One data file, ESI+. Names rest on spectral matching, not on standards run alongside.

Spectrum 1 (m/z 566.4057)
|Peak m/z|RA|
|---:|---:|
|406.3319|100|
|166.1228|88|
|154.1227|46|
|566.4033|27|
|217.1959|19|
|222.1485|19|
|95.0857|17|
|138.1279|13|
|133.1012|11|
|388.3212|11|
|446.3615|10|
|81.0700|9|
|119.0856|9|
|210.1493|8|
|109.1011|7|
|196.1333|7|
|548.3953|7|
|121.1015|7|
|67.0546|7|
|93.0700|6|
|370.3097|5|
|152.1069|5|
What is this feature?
Ion formula probably C32H56NO7+. Retention 5.0 min.
Peak assignments: 566.4033 C32H56NO7+ precursor; 548.3953 C32H54NO6+ (loss of H2O); 446.3615 C28H48NO3+; 406.3319 C25H44NO3+; 388.3212 C25H42NO2+; 370.3097 C25H40NO+; 222.1485 C13H20NO2+; 217.1959 C16H25+; 210.1493 C12H20NO2+; 196.1333 C11H18NO2+; 166.1228 C10H16NO+; 154.1227 C9H16NO+; 152.1069 C9H14NO+; 138.1279 C9H16N+; 133.1012 C10H13+; 121.1015 C9H13+; 119.0856 C9H11+; 109.1011 C8H13+; 95.0857 C7H11+; 93.0700 C7H9+; 81.0700 C6H9+; 67.0546 C5H7+

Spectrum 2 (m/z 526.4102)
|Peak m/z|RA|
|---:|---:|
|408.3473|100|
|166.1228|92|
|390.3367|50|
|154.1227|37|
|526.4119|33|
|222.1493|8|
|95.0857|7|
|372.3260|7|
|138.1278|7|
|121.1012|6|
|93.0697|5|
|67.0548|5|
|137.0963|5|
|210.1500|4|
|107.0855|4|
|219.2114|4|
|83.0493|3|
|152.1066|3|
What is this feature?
Composition C30H56NO6+; not identified further. Retention 5.0 min.
Peak assignments: 526.4119 C30H56NO6+ precursor; 408.3473 C25H46NO3+; 390.3367 C25H44NO2+; 222.1493 C13H20NO2+; 166.1228 C10H16NO+; 154.1227 C9H16NO+; 138.1278 C9H16N+; 137.0963 C9H13O+; 121.1012 C9H13+; 95.0857 C7H11+; 93.0697 C7H9+; 67.0548 C5H7+

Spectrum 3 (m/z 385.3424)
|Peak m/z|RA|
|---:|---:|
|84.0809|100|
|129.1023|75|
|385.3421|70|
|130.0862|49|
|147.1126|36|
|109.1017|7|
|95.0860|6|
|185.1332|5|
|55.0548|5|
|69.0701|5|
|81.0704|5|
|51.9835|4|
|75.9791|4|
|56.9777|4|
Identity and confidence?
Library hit: Lys-C16:0; C22H44N2O3; [M+H]+; CCCCCCCCCCCCCCCC(=O)NC(CCCCN)C(=O)O. The isomer CCCCCCCCCCCCCCCC(=O)NCCCCC(N)C(=O)O fits about as well. Retention 5.0 min.
Peak assignments: 385.3421 C22H45N2O3+ precursor; 147.1126 C6H15N2O2+; 130.0862 C6H12NO2+; 129.1023 C6H13N2O+; 109.1017 C8H13+; 95.0860 C7H11+; 84.0809 C5H10N+; 81.0704 C6H9+; 69.0701 C5H9+

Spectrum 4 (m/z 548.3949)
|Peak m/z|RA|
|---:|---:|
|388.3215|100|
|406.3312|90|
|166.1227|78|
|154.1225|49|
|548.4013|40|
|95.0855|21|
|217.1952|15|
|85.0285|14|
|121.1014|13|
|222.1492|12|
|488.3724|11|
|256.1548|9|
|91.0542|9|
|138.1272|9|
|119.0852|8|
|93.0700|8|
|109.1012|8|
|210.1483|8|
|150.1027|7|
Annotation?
Ion formula probably C32H54NO6+. Retention 5.0 min.
Peak assignments: 488.3724 C30H50NO4+ (loss of C2H4O2); 406.3312 C25H44NO3+; 388.3215 C25H42NO2+; 256.1548 C13H22NO4+; 222.1492 C13H20NO2+; 217.1952 C16H25+; 210.1483 C12H20NO2+; 166.1227 C10H16NO+; 154.1225 C9H16NO+; 138.1272 C9H16N+; 121.1014 C9H13+; 119.0852 C9H11+; 109.1012 C8H13+; 95.0855 C7H11+; 93.0700 C7H9+; 91.0542 C7H7+; 85.0285 C4H5O2+

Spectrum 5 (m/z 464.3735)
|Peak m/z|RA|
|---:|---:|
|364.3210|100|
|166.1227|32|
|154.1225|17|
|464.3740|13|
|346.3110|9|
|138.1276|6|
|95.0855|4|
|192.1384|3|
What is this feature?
Composition C28H50NO4+; not identified further. Retention 5.0 min.
Peak assignments: 464.3740 C28H50NO4+ precursor; 364.3210 C23H42NO2+; 346.3110 C23H40NO+; 166.1227 C10H16NO+; 154.1225 C9H16NO+; 138.1276 C9H16N+; 95.0855 C7H11+

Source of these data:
Organism or sample type: Homo sapiens
MS platform: Q Exactive
Run details: treatment: Rox diet; clinical group: rheumatoid arthritis; material: feces; time: 14 days after diet start
Title: Pilot Data - Human Rheumatoid arthritis
Tags: blood serum, blood plasma, fecal, human, metabolomics
